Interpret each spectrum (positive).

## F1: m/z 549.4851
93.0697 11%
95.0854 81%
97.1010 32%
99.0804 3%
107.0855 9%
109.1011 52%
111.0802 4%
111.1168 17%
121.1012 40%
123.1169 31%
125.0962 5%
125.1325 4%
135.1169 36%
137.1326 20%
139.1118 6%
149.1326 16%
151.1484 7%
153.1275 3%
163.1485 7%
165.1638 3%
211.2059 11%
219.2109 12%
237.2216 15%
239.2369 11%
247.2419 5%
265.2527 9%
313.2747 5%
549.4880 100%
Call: The ion is C35H65O4+. Class: Glycerolipids. Retention time: 4238 s.
Assigned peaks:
93.0697 C7H9+
95.0854 C7H11+
97.1010 C7H13+
99.0804 C6H11O+
107.0855 C8H11+
109.1011 C8H13+
111.0802 C7H11O+
111.1168 C8H15+
121.1012 C9H13+
123.1169 C9H15+
125.0962 C8H13O+
125.1325 C9H17+
135.1169 C10H15+
137.1326 C10H17+
139.1118 C9H15O+
149.1326 C11H17+
151.1484 C11H19+
153.1275 C10H17O+
163.1485 C12H19+
165.1638 C12H21+
211.2059 C14H27O+
219.2109 C16H27+
237.2216 C16H29O+
239.2369 C16H31O+
247.2419 C18H31+
265.2527 C18H33O+
313.2747 C19H37O3+
549.4880 precursor

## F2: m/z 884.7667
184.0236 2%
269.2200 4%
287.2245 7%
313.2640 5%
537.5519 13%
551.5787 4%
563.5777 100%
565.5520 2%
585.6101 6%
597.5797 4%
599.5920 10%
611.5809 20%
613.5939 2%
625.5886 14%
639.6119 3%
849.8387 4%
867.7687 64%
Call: The ion is C56H102NO6+. Retention time: 4205 s.
Assigned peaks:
551.5787 C37H75O2+
563.5777 C38H75O2+
597.5797 C38H77O4+
867.7687 C56H101NO5+•

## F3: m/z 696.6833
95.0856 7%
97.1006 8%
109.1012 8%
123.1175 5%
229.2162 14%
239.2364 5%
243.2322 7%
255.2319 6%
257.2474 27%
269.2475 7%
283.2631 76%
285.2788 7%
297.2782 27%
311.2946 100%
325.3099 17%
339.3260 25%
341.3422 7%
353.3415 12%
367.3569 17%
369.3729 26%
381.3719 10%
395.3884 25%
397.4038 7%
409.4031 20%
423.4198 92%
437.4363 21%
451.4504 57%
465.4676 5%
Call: C44H90NO4+; most likely C44H86O4 as [M+NH4]+. No structure assigned. Retention time: 4260 s.
Assigned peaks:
95.0856 C7H11+
97.1006 C7H13+
109.1012 C8H13+
123.1175 C9H15+
229.2162 C14H29O2+
239.2364 C16H31O+
243.2322 C15H31O2+
255.2319 C16H31O2+
257.2474 C16H33O2+
269.2475 C17H33O2+
283.2631 C18H35O2+
285.2788 C18H37O2+
297.2782 C19H37O2+
311.2946 C20H39O2+
325.3099 C21H41O2+
339.3260 C22H43O2+
341.3422 C22H45O2+
353.3415 C23H45O2+
367.3569 C24H47O2+
369.3729 C24H49O2+
381.3719 C25H49O2+
395.3884 C26H51O2+
397.4038 C26H53O2+
409.4031 C27H53O2+
423.4198 C28H55O2+
437.4363 C29H57O2+
451.4504 C30H59O2+
465.4676 C31H61O2+

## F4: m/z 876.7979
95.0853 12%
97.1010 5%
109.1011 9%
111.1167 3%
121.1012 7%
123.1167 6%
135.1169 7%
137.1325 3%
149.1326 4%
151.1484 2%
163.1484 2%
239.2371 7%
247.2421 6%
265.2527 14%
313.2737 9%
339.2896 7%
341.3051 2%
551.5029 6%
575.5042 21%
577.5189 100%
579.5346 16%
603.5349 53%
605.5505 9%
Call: Lipid: TG 52:2 (C55H102O6, [M+NH4]+). Retention time: 4292 s.
Assigned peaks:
95.0853 C7H11+
97.1010 C7H13+
109.1011 C8H13+
121.1012 C9H13+
123.1167 C9H15+
135.1169 C10H15+
239.2371 C16H31O+
247.2421 C18H31+
265.2527 C18H33O+
313.2737 C19H37O3+
339.2896 C21H39O3+
551.5029 C35H67O4+
575.5042 C37H67O4+
577.5189 C37H69O4+
579.5346 C37H71O4+
603.5349 C39H71O4+
605.5505 C39H73O4+

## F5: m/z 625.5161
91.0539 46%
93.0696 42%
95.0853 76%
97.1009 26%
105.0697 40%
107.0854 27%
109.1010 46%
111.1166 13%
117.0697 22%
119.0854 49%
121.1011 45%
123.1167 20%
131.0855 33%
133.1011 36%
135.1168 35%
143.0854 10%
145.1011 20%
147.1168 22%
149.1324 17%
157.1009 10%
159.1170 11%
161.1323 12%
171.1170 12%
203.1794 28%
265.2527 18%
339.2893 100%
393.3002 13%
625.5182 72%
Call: C41H69O4+; most likely C41H70O5 as [M+H-H2O]+. No structure assigned. Class: Glycerolipids. Retention time: 4290 s.
Assigned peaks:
91.0539 C7H7+
93.0696 C7H9+
95.0853 C7H11+
97.1009 C7H13+
105.0697 C8H9+
107.0854 C8H11+
109.1010 C8H13+
111.1166 C8H15+
117.0697 C9H9+
119.0854 C9H11+
121.1011 C9H13+
123.1167 C9H15+
131.0855 C10H11+
133.1011 C10H13+
135.1168 C10H15+
143.0854 C11H11+
145.1011 C11H13+
147.1168 C11H15+
149.1324 C11H17+
157.1009 C12H13+
159.1170 C12H15+
161.1323 C12H17+
171.1170 C13H15+
203.1794 C15H23+
265.2527 C18H33O+
339.2893 C21H39O3+
393.3002 C24H41O4+
625.5182 precursor

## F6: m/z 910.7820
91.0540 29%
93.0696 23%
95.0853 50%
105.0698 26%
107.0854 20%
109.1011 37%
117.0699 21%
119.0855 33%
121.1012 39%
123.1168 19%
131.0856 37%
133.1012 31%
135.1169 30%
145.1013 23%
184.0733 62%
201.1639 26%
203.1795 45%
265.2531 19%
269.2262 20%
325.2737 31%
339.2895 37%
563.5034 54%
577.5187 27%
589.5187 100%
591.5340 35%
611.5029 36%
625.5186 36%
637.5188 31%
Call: triacylglycerol; TG 55:6; C58H100O6; [M+NH4]+. Sum composition; the individual chains are not resolved. Retention time: 4215 s.
Assigned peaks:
91.0540 C7H7+
93.0696 C7H9+
95.0853 C7H11+
105.0698 C8H9+
107.0854 C8H11+
109.1011 C8H13+
117.0699 C9H9+
119.0855 C9H11+
121.1012 C9H13+
123.1168 C9H15+
131.0856 C10H11+
133.1012 C10H13+
135.1169 C10H15+
145.1013 C11H13+
201.1639 C15H21+
203.1795 C15H23+
265.2531 C18H33O+
269.2262 C20H29+
325.2737 C20H37O3+
339.2895 C21H39O3+
563.5034 C36H67O4+
577.5187 C37H69O4+
589.5187 C38H69O4+
591.5340 C38H71O4+
611.5029 C40H67O4+
625.5186 C41H69O4+
637.5188 C42H69O4+

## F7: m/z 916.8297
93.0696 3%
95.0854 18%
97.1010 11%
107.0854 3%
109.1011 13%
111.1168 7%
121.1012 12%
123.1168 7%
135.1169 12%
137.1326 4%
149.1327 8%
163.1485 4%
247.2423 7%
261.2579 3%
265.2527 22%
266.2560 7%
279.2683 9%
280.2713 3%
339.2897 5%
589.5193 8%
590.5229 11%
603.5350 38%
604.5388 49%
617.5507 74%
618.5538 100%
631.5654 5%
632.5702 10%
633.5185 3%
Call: Lipid: TG 55:3 (C58H106O6, [M+NH4]+). Retention time: 4297 s.
Assigned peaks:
95.0854 C7H11+
97.1010 C7H13+
109.1011 C8H13+
111.1168 C8H15+
121.1012 C9H13+
123.1168 C9H15+
135.1169 C10H15+
137.1326 C10H17+
149.1327 C11H17+
247.2423 C18H31+
265.2527 C18H33O+
279.2683 C19H35O+
339.2897 C21H39O3+
589.5193 C38H69O4+
603.5350 C39H71O4+
617.5507 C40H73O4+
631.5654 C41H75O4+

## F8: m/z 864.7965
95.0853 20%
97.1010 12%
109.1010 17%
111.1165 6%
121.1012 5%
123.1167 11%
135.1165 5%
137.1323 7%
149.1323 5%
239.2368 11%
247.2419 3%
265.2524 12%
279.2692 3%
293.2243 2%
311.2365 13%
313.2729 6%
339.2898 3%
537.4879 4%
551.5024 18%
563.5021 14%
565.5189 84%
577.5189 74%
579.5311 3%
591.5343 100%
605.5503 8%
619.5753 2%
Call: Lipid: TG 51:1 (C54H102O6, [M+NH4]+). Sum composition; the individual chains are not resolved. Retention time: 4289 s.
Assigned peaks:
95.0853 C7H11+
97.1010 C7H13+
109.1010 C8H13+
111.1165 C8H15+
121.1012 C9H13+
123.1167 C9H15+
135.1165 C10H15+
137.1323 C10H17+
149.1323 C11H17+
239.2368 C16H31O+
265.2524 C18H33O+
311.2365 C22H31O+
313.2729 C19H37O3+
537.4879 C34H65O4+
551.5024 C35H67O4+
563.5021 C36H67O4+
565.5189 C36H69O4+
577.5189 C37H69O4+
591.5343 C38H71O4+
605.5503 C39H73O4+

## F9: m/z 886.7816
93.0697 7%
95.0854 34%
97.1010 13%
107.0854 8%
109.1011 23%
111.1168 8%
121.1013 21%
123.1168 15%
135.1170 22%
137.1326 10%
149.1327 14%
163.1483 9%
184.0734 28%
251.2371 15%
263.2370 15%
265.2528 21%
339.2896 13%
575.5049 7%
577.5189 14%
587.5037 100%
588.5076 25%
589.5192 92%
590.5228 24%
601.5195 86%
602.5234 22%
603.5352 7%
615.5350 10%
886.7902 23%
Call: Lipid: TG 53:4 (C56H100O6, [M+NH4]+). Retention time: 4218 s.
Assigned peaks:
93.0697 C7H9+
95.0854 C7H11+
97.1010 C7H13+
107.0854 C8H11+
109.1011 C8H13+
111.1168 C8H15+
121.1013 C9H13+
123.1168 C9H15+
135.1170 C10H15+
137.1326 C10H17+
149.1327 C11H17+
163.1483 C12H19+
251.2371 C17H31O+
263.2370 C18H31O+
265.2528 C18H33O+
339.2896 C21H39O3+
575.5049 C37H67O4+
577.5189 C37H69O4+
587.5037 C38H67O4+
589.5192 C38H69O4+
601.5195 C39H69O4+
603.5352 C39H71O4+
615.5350 C40H71O4+
886.7902 precursor

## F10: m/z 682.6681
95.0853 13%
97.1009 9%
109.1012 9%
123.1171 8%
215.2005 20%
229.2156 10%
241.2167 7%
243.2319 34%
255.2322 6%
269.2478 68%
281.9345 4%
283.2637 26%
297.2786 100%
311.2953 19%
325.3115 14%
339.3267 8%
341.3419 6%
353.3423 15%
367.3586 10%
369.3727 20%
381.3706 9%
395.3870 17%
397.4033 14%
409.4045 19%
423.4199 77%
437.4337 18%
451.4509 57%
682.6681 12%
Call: C43H88NO4+; most likely C43H84O4 as [M+NH4]+. No structure assigned. Retention time: 4235 s.
Assigned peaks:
95.0853 C7H11+
97.1009 C7H13+
109.1012 C8H13+
123.1171 C9H15+
215.2005 C13H27O2+
229.2156 C14H29O2+
241.2167 C15H29O2+
243.2319 C15H31O2+
255.2322 C16H31O2+
269.2478 C17H33O2+
283.2637 C18H35O2+
297.2786 C19H37O2+
311.2953 C20H39O2+
325.3115 C21H41O2+
339.3267 C22H43O2+
341.3419 C22H45O2+
353.3423 C23H45O2+
367.3586 C24H47O2+
369.3727 C24H49O2+
395.3870 C26H51O2+
397.4033 C26H53O2+
409.4045 C27H53O2+
423.4199 C28H55O2+
437.4337 C29H57O2+
451.4509 C30H59O2+
682.6681 precursor

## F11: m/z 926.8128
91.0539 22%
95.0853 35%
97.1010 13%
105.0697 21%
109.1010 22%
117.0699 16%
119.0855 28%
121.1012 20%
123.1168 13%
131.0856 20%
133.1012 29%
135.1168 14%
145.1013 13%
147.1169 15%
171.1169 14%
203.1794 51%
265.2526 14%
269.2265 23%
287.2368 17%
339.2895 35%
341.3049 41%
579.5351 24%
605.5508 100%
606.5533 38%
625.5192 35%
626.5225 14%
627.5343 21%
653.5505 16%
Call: Lipid: TG 56:5 (C59H104O6, [M+NH4]+). Retention time: 4275 s.
Assigned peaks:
91.0539 C7H7+
95.0853 C7H11+
97.1010 C7H13+
105.0697 C8H9+
109.1010 C8H13+
117.0699 C9H9+
119.0855 C9H11+
121.1012 C9H13+
123.1168 C9H15+
131.0856 C10H11+
133.1012 C10H13+
135.1168 C10H15+
145.1013 C11H13+
147.1169 C11H15+
171.1169 C13H15+
203.1794 C15H23+
265.2526 C18H33O+
269.2265 C20H29+
287.2368 C20H31O+
339.2895 C21H39O3+
341.3049 C21H41O3+
579.5351 C37H71O4+
605.5508 C39H73O4+
625.5192 C41H69O4+
627.5343 C41H71O4+
653.5505 C43H73O4+

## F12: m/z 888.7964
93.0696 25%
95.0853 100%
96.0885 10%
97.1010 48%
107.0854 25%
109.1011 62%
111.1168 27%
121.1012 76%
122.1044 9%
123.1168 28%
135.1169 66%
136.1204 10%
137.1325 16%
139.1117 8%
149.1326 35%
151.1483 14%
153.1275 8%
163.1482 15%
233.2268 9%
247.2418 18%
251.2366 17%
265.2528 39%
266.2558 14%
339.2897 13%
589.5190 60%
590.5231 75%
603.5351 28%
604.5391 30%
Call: Lipid: TG 53:3 (C56H102O6, [M+NH4]+). Retention time: 4253 s.
Assigned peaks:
93.0696 C7H9+
95.0853 C7H11+
97.1010 C7H13+
107.0854 C8H11+
109.1011 C8H13+
111.1168 C8H15+
121.1012 C9H13+
123.1168 C9H15+
135.1169 C10H15+
137.1325 C10H17+
139.1117 C9H15O+
149.1326 C11H17+
151.1483 C11H19+
153.1275 C10H17O+
163.1482 C12H19+
233.2268 C17H29+
247.2418 C18H31+
251.2366 C17H31O+
265.2528 C18H33O+
339.2897 C21H39O3+
589.5190 C38H69O4+
603.5351 C39H71O4+

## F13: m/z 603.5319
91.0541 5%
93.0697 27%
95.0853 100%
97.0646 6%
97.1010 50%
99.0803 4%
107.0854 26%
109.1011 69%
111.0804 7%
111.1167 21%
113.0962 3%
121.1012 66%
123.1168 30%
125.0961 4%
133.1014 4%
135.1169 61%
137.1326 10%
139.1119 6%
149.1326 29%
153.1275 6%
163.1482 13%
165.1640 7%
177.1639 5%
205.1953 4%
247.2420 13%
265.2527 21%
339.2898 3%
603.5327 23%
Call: The ion is C39H71O4+. Class: Glycerolipids. Retention time: 4295 s.
Assigned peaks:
91.0541 C7H7+
93.0697 C7H9+
95.0853 C7H11+
97.0646 C6H9O+
97.1010 C7H13+
107.0854 C8H11+
109.1011 C8H13+
111.0804 C7H11O+
111.1167 C8H15+
121.1012 C9H13+
123.1168 C9H15+
125.0961 C8H13O+
135.1169 C10H15+
137.1326 C10H17+
139.1119 C9H15O+
149.1326 C11H17+
153.1275 C10H17O+
163.1482 C12H19+
165.1640 C12H21+
177.1639 C13H21+
247.2420 C18H31+
265.2527 C18H33O+
603.5327 precursor

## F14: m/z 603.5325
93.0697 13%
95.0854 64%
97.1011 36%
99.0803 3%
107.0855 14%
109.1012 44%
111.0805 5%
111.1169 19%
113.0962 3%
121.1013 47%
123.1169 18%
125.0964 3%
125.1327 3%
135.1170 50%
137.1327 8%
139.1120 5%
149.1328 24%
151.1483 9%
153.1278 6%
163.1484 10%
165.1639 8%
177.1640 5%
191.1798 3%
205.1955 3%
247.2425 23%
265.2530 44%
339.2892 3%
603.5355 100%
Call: The ion is C39H71O4+. Retention time: 4231 s.
Assigned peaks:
93.0697 C7H9+
95.0854 C7H11+
97.1011 C7H13+
99.0803 C6H11O+
107.0855 C8H11+
109.1012 C8H13+
111.0805 C7H11O+
111.1169 C8H15+
113.0962 C7H13O+
121.1013 C9H13+
123.1169 C9H15+
125.0964 C8H13O+
125.1327 C9H17+
135.1170 C10H15+
137.1327 C10H17+
139.1120 C9H15O+
149.1328 C11H17+
151.1483 C11H19+
153.1278 C10H17O+
163.1484 C12H19+
165.1639 C12H21+
177.1640 C13H21+
191.1798 C14H23+
205.1955 C15H25+
247.2425 C18H31+
265.2530 C18H33O+
339.2892 C21H39O3+
603.5355 precursor

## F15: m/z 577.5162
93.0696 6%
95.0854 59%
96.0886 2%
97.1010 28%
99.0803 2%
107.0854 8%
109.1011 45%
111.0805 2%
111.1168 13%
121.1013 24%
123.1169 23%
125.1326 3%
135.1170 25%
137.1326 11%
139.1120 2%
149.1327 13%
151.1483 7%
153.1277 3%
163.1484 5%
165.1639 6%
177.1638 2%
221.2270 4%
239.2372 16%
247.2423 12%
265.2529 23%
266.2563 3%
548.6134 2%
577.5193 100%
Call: The ion is C37H69O4+. Class: Glycerolipids. Retention time: 4225 s.
Assigned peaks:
93.0696 C7H9+
95.0854 C7H11+
97.1010 C7H13+
107.0854 C8H11+
109.1011 C8H13+
111.1168 C8H15+
121.1013 C9H13+
123.1169 C9H15+
125.1326 C9H17+
135.1170 C10H15+
137.1326 C10H17+
149.1327 C11H17+
151.1483 C11H19+
153.1277 C10H17O+
163.1484 C12H19+
165.1639 C12H21+
221.2270 C16H29+
239.2372 C16H31O+
247.2423 C18H31+
265.2529 C18H33O+
577.5193 precursor

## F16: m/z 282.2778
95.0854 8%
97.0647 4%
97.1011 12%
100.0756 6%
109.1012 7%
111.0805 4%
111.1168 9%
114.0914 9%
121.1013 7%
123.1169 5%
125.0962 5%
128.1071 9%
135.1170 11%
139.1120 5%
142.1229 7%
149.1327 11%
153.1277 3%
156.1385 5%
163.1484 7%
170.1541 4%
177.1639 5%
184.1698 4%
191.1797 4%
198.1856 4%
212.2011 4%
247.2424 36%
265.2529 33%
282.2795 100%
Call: FA 18:1 amide, C18H35NO, [M+H]+ (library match). Retention time: 4294 s.
Assigned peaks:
95.0854 C7H11+ (loss of C11H25NO)
97.0647 C6H9O+ (loss of C12H27N)
97.1011 C7H13+ (loss of C11H23NO)
100.0756 C5H10NO+ (loss of C13H26)
109.1012 C8H13+ (loss of C10H23NO)
111.0805 C7H11O+ (loss of C11H25N)
111.1168 C8H15+ (loss of C10H21NO)
114.0914 C6H12NO+ (loss of C12H24)
121.1013 C9H13+ (loss of C9H23NO)
123.1169 C9H15+ (loss of C9H21NO)
125.0962 C8H13O+ (loss of C10H23N)
128.1071 C7H14NO+ (loss of C11H22)
135.1170 C10H15+ (loss of C8H21NO)
139.1120 C9H15O+ (loss of C9H21N)
142.1229 C8H16NO+ (loss of C10H20)
149.1327 C11H17+ (loss of C7H19NO)
153.1277 C10H17O+ (loss of C8H19N)
156.1385 C9H18NO+ (loss of C9H18)
170.1541 C10H20NO+ (loss of C8H16)
184.1698 C11H22NO+ (loss of C7H14)
198.1856 C12H24NO+ (loss of C6H12)
212.2011 C13H26NO+ (loss of C5H10)
247.2424 C18H31+ (loss of H2O + NH3)
265.2529 C18H33O+ (loss of NH3)
282.2795 precursor

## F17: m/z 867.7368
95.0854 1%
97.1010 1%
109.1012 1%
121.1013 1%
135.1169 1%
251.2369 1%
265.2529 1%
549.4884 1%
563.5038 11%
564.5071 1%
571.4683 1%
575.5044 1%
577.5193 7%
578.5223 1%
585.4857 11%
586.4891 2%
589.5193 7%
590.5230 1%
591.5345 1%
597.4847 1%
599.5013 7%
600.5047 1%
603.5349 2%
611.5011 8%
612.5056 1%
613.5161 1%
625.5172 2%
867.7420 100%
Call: C54H100NaO6+; most likely C54H100O6 as [M+Na]+. No structure assigned. Retention time: 4256 s.
Assigned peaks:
95.0854 C7H11+
97.1010 C7H13+
109.1012 C8H13+
121.1013 C9H13+
135.1169 C10H15+
251.2369 C17H31O+
265.2529 C18H33O+
549.4884 C35H65O4+
563.5038 C36H67O4+
571.4683 C35H64NaO4+
575.5044 C37H67O4+
597.4847 C37H66NaO4+
611.5011 C38H68NaO4+
613.5161 C38H70NaO4+
625.5172 C39H70NaO4+
867.7420 precursor

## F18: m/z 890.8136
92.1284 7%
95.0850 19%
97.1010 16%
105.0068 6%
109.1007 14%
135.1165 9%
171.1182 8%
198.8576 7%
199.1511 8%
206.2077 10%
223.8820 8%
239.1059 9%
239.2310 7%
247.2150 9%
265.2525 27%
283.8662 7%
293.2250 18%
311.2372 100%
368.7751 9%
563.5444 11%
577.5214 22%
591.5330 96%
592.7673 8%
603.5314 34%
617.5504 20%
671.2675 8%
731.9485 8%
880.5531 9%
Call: Level 3: TG 53:2 | C56H104O6 | [M+NH4]+. Retention time: 4290 s.
Assigned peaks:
95.0850 C7H11+
97.1010 C7H13+
109.1007 C8H13+
135.1165 C10H15+
239.1059 C16H15O2+
265.2525 C18H33O+
311.2372 C22H31O+
577.5214 C37H69O4+
591.5330 C38H71O4+
617.5504 C40H73O4+

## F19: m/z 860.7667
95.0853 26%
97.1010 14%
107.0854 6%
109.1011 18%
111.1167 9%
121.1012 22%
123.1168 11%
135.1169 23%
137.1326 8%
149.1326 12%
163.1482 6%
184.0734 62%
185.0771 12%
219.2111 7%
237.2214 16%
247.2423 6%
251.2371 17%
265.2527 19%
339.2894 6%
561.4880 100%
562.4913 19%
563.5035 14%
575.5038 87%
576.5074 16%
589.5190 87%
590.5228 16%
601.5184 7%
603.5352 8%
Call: [M+NH4]+ of TG 51:3, C54H98O6 (rule-based lipid annotation). Retention time: 4208 s.
Assigned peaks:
95.0853 C7H11+
97.1010 C7H13+
107.0854 C8H11+
109.1011 C8H13+
111.1167 C8H15+
121.1012 C9H13+
123.1168 C9H15+
135.1169 C10H15+
137.1326 C10H17+
149.1326 C11H17+
163.1482 C12H19+
219.2111 C16H27+
237.2214 C16H29O+
247.2423 C18H31+
251.2371 C17H31O+
265.2527 C18H33O+
339.2894 C21H39O3+
561.4880 C36H65O4+
563.5035 C36H67O4+
575.5038 C37H67O4+
589.5190 C38H69O4+
601.5184 C39H69O4+
603.5352 C39H71O4+

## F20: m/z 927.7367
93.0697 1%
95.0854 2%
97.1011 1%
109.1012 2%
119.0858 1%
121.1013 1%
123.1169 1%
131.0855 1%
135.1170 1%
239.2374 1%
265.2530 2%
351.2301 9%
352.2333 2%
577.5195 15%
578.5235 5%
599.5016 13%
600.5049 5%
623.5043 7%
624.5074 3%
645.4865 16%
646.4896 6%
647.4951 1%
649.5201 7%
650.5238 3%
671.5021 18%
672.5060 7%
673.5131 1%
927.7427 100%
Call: Tentative composition C59H100NaO6+. Retention time: 4209 s.
Assigned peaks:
93.0697 C7H9+
95.0854 C7H11+
97.1011 C7H13+
109.1012 C8H13+
121.1013 C9H13+
123.1169 C9H15+
131.0855 C10H11+
135.1170 C10H15+
239.2374 C16H31O+
265.2530 C18H33O+
351.2301 C22H32NaO2+
577.5195 C37H69O4+
623.5043 C41H67O4+
649.5201 C43H69O4+
671.5021 C43H68NaO4+
927.7427 precursor

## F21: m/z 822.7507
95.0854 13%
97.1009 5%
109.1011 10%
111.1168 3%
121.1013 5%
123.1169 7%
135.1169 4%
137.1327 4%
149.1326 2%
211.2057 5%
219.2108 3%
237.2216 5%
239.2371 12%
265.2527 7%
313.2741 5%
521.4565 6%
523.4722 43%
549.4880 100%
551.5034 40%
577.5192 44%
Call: Level 3: TG 48:1 | C51H96O6 | [M+NH4]+. Retention time: 4237 s.
Assigned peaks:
95.0854 C7H11+
97.1009 C7H13+
109.1011 C8H13+
121.1013 C9H13+
123.1169 C9H15+
137.1327 C10H17+
211.2057 C14H27O+
237.2216 C16H29O+
239.2371 C16H31O+
265.2527 C18H33O+
313.2741 C19H37O3+
521.4565 C33H61O4+
523.4722 C33H63O4+
549.4880 C35H65O4+
551.5034 C35H67O4+
577.5192 C37H69O4+

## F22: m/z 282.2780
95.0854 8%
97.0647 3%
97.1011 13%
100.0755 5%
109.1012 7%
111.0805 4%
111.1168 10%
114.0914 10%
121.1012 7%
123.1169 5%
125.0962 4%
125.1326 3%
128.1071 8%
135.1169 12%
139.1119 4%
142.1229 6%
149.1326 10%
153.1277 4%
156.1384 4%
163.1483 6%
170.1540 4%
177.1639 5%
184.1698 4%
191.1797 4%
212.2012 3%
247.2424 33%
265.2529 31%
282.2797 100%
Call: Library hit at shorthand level: FA 18:1 amide | C18H35NO | [M+H]+. Retention time: 4212 s.
Assigned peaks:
95.0854 C7H11+ (loss of C11H25NO)
97.0647 C6H9O+ (loss of C12H27N)
97.1011 C7H13+ (loss of C11H23NO)
100.0755 C5H10NO+ (loss of C13H26)
109.1012 C8H13+ (loss of C10H23NO)
111.0805 C7H11O+ (loss of C11H25N)
111.1168 C8H15+ (loss of C10H21NO)
114.0914 C6H12NO+ (loss of C12H24)
121.1012 C9H13+ (loss of C9H23NO)
123.1169 C9H15+ (loss of C9H21NO)
125.0962 C8H13O+ (loss of C10H23N)
125.1326 C9H17+ (loss of C9H19NO)
128.1071 C7H14NO+ (loss of C11H22)
135.1169 C10H15+ (loss of C8H21NO)
139.1119 C9H15O+ (loss of C9H21N)
142.1229 C8H16NO+ (loss of C10H20)
149.1326 C11H17+ (loss of C7H19NO)
153.1277 C10H17O+ (loss of C8H19N)
156.1384 C9H18NO+ (loss of C9H18)
170.1540 C10H20NO+ (loss of C8H16)
184.1698 C11H22NO+ (loss of C7H14)
212.2012 C13H26NO+ (loss of C5H10)
247.2424 C18H31+ (loss of H2O + NH3)
265.2529 C18H33O+ (loss of NH3)
282.2797 precursor

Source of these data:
Organism: Homo sapiens
Instrument: LTQ Orbitrap Velos
Treatment: MERS-CoV delta35 mutant infection
Method: lipidomics, positive mode
Material: Calu-3 2B4 cells
Time: 18 hours
Study: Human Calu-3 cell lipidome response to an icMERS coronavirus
